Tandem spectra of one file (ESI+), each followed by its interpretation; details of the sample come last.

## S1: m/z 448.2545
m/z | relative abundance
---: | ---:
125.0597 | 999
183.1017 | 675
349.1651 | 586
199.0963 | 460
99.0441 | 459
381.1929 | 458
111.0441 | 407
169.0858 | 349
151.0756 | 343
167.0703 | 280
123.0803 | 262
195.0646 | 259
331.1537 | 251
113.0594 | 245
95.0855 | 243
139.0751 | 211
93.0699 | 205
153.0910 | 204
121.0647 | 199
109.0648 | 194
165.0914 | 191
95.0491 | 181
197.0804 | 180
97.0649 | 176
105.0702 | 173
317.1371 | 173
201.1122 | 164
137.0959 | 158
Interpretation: Likely formula C21H34O9 ([M+NH4]+, ion C21H38NO9+). Estimated probability 0.98. RT = 443 s.
Assigned peaks: 93.0699: C7H9+; 95.0491: C6H7O+; 95.0855: C7H11+; 97.0649: C6H9O+; 99.0441: C5H7O2+; 105.0702: C8H9+; 109.0648: C7H9O+; 111.0441: C6H7O2+; 113.0594: C6H9O2+; 121.0647: C8H9O+; 123.0803: C8H11O+; 125.0597: C7H9O2+; 137.0959: C9H13O+; 139.0751: C8H11O2+; 151.0756: C9H11O2+; 153.0910: C9H13O2+; 165.0914: C10H13O2+; 167.0703: C9H11O3+; 169.0858: C9H13O3+; 183.1017: C10H15O3+; 195.0646: C10H11O4+; 197.0804: C10H13O4+; 199.0963: C10H15O4+; 201.1122: C10H17O4+; 317.1371: C18H21O5+; 331.1537: C19H23O5+; 349.1651: C19H25O6+ (C2H13NO3 lost)

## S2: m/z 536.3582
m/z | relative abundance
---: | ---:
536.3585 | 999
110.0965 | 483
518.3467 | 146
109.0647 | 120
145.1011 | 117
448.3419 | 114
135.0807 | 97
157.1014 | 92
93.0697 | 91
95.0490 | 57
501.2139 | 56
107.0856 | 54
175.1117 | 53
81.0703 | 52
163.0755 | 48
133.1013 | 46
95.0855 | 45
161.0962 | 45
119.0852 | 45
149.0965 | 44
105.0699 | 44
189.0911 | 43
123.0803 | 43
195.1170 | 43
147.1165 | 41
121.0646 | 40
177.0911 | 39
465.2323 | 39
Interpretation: Best ion formula, uncertain: C30H50NO7+. Estimated probability 0.84. RT = 444 s.
Assigned peaks: 81.0703: C6H9+; 93.0697: C7H9+; 95.0490: C6H7O+; 95.0855: C7H11+; 105.0699: C8H9+; 107.0856: C8H11+; 109.0647: C7H9O+; 110.0965: C7H12N+; 119.0852: C9H11+; 121.0646: C8H9O+; 123.0803: C8H11O+; 133.1013: C10H13+; 135.0807: C9H11O+; 145.1011: C11H13+; 147.1165: C11H15+; 149.0965: C10H13O+; 157.1014: C12H13+; 161.0962: C11H13O+; 163.0755: C10H11O2+; 175.1117: C12H15O+; 177.0911: C11H13O2+; 189.0911: C12H13O2+; 195.1170: C15H15+; 448.3419: C27H46NO4+ (C3H4O3 lost); 518.3467: C30H48NO6+ (H2O lost); 536.3585: C30H50NO7+ precursor

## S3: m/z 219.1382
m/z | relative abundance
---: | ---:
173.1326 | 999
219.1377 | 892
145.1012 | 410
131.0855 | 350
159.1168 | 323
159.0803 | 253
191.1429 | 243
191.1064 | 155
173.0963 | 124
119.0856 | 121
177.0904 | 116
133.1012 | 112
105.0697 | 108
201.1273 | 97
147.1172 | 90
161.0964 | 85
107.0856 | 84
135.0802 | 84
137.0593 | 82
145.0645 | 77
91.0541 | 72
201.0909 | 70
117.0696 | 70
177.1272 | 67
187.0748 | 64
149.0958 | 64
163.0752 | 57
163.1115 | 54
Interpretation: Composition C14H19O2+; not identified further. Estimated probability 1.00. RT = 443 s.
Assigned peaks: 91.0541: C7H7+; 105.0697: C8H9+; 107.0856: C8H11+; 117.0696: C9H9+; 119.0856: C9H11+; 131.0855: C10H11+ (C4H8O2 lost); 133.1012: C10H13+ (C4H6O2 lost); 135.0802: C9H11O+ (C5H8O lost); 137.0593: C8H9O2+ (C6H10 lost); 145.0645: C10H9O+ (C4H10O lost); 145.1012: C11H13+ (C3H6O2 lost); 147.1172: C11H15+ (C3H4O2 lost); 149.0958: C10H13O+ (C4H6O lost); 159.0803: C11H11O+ (C3H8O lost); 159.1168: C12H15+ (C2H4O2 lost); 161.0964: C11H13O+ (C3H6O lost); 163.0752: C10H11O2+ (C4H8 lost); 163.1115: C11H15O+ (C3H4O lost); 173.0963: C12H13O+ (C2H6O lost); 173.1326: C13H17+ (CH2O2 lost); 177.0904: C11H13O2+ (C3H6 lost); 177.1272: C12H17O+ (C2H2O lost); 191.1064: C12H15O2+ (C2H4 lost); 191.1429: C13H19O+ (CO lost); 201.1273: C14H17O+ (H2O lost); 219.1377: C14H19O2+ precursor

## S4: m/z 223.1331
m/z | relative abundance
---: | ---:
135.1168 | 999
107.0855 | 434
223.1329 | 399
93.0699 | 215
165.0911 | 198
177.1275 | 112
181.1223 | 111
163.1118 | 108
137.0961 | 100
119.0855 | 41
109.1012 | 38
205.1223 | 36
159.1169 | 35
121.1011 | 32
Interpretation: Likely formula C13H18O3 ([M+H]+, ion C13H19O3+). Estimated probability 0.81. RT = 438 s.
Assigned peaks: 93.0699: C7H9+; 107.0855: C8H11+; 119.0855: C9H11+; 135.1168: C10H15+ (C3H4O3 lost); 137.0961: C9H13O+ (C4H6O2 lost); 163.1118: C11H15O+ (C2H4O2 lost); 165.0911: C10H13O2+ (C3H6O lost); 177.1275: C12H17O+ (CH2O2 lost); 181.1223: C11H17O2+ (C2H2O lost); 223.1329: C13H19O3+ precursor

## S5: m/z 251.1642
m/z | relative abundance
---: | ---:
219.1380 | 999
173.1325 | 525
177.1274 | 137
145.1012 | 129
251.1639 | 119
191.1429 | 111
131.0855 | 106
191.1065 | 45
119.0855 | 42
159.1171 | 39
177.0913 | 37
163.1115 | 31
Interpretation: Composition C15H23O3+; not identified further. Estimated probability 1.00. RT = 443 s.
Assigned peaks: 119.0855: C9H11+; 131.0855: C10H11+; 145.1012: C11H13+; 173.1325: C13H17+ (C2H6O3 lost); 177.1274: C12H17O+ (C3H6O2 lost); 191.1065: C12H15O2+ (C3H8O lost); 191.1429: C13H19O+ (C2H4O2 lost); 219.1380: C14H19O2+ (CH4O lost); 251.1639: C15H23O3+ precursor

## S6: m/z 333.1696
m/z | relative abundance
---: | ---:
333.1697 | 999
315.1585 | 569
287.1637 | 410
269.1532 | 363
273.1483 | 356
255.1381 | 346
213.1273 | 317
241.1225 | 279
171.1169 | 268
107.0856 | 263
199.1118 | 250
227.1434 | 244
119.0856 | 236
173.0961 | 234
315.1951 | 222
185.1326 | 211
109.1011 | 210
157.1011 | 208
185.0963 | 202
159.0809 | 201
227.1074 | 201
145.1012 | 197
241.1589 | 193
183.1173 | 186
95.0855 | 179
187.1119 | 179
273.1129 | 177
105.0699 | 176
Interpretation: Composition C19H25O5+; not identified further. Estimated probability 1.00. RT = 441 s.
Assigned peaks: 95.0855: C7H11+; 105.0699: C8H9+; 107.0856: C8H11+; 109.1011: C8H13+; 119.0856: C9H11+; 145.1012: C11H13+; 157.1011: C12H13+; 159.0809: C11H11O+; 171.1169: C13H15+; 173.0961: C12H13O+; 183.1173: C14H15+; 185.0963: C13H13O+; 185.1326: C14H17+; 187.1119: C13H15O+; 199.1118: C14H15O+; 213.1273: C15H17O+; 227.1074: C15H15O2+; 227.1434: C16H19O+; 241.1225: C16H17O2+ (C3H8O3 lost); 241.1589: C17H21O+ (C2H4O4 lost); 255.1381: C17H19O2+ (C2H6O3 lost); 269.1532: C18H21O2+ (CH2O2 + H2O lost); 273.1129: C16H17O4+ (C3H8O lost); 273.1483: C17H21O3+ (C2H4O2 lost); 287.1637: C18H23O3+ (CH2O2 lost); 315.1585: C19H23O4+ (H2O lost); 333.1697: C19H25O5+ precursor

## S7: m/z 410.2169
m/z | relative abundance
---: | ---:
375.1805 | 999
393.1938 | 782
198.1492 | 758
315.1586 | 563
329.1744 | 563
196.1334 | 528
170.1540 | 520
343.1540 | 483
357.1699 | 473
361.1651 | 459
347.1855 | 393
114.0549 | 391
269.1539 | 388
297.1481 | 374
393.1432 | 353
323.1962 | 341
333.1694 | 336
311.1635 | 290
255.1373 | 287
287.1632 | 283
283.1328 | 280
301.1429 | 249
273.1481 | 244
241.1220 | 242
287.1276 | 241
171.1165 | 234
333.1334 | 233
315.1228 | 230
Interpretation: Composition C21H32NO7+; not identified further. Estimated probability 0.97. RT = 442 s.
Assigned peaks: 170.1540: C10H20NO+; 171.1165: C13H15+; 196.1334: C11H18NO2+; 198.1492: C11H20NO2+; 269.1539: C18H21O2+; 273.1481: C17H21O3+; 283.1328: C18H19O3+; 287.1632: C18H23O3+; 297.1481: C19H21O3+; 301.1429: C18H21O4+; 311.1635: C20H23O3+ (CH9NO4 lost); 315.1228: C18H19O5+ (C3H13NO2 lost); 315.1586: C19H23O4+ (C2H9NO3 lost); 329.1744: C20H25O4+ (CH7NO3 lost); 333.1334: C18H21O6+ (C3H11NO lost); 333.1694: C19H25O5+ (C2H7NO2 lost); 343.1540: C20H23O5+ (CH9NO2 lost); 347.1855: C20H27O5+ (CH5NO2 lost); 357.1699: C21H25O5+ (2 H2O + NH3 lost); 361.1651: C20H25O6+ (CH7NO lost); 375.1805: C21H27O6+ (H2O + NH3 lost)

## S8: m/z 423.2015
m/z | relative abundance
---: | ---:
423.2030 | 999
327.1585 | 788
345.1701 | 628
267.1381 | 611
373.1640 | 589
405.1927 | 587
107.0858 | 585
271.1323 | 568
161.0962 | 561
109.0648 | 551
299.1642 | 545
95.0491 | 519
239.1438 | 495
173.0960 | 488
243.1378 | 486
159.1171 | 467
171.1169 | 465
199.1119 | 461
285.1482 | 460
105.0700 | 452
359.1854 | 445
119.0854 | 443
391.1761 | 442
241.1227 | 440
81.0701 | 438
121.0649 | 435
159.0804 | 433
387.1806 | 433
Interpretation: Likely formula C22H30O8 ([M+H]+, ion C22H31O8+). Likely class: Prenol lipids. Estimated probability 0.83. RT = 440 s.
Assigned peaks: 81.0701: C6H9+; 95.0491: C6H7O+; 105.0700: C8H9+; 107.0858: C8H11+; 109.0648: C7H9O+; 119.0854: C9H11+; 121.0649: C8H9O+; 159.0804: C11H11O+; 159.1171: C12H15+; 161.0962: C11H13O+; 171.1169: C13H15+; 173.0960: C12H13O+; 199.1119: C14H15O+; 239.1438: C17H19O+; 241.1227: C16H17O2+; 243.1378: C16H19O2+; 271.1323: C17H19O3+; 285.1482: C18H21O3+; 299.1642: C19H23O3+; 327.1585: C20H23O4+ (C2H8O4 lost); 345.1701: C20H25O5+ (C2H6O3 lost); 359.1854: C21H27O5+ (CH2O2 + H2O lost); 373.1640: C21H25O6+ (CH6O2 lost); 387.1806: C22H27O6+ (2 H2O lost); 391.1761: C21H27O7+ (CH4O lost); 405.1927: C22H29O7+ (H2O lost); 423.2030: C22H31O8+ precursor

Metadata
Source given for the study: environmental samples
MS platform: Q Exactive
Preparation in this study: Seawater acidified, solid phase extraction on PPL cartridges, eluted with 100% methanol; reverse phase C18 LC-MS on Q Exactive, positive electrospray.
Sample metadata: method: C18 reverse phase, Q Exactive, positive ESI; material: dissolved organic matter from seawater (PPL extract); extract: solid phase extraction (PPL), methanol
Dataset: Lab ETNP 2017 and 2018
Repository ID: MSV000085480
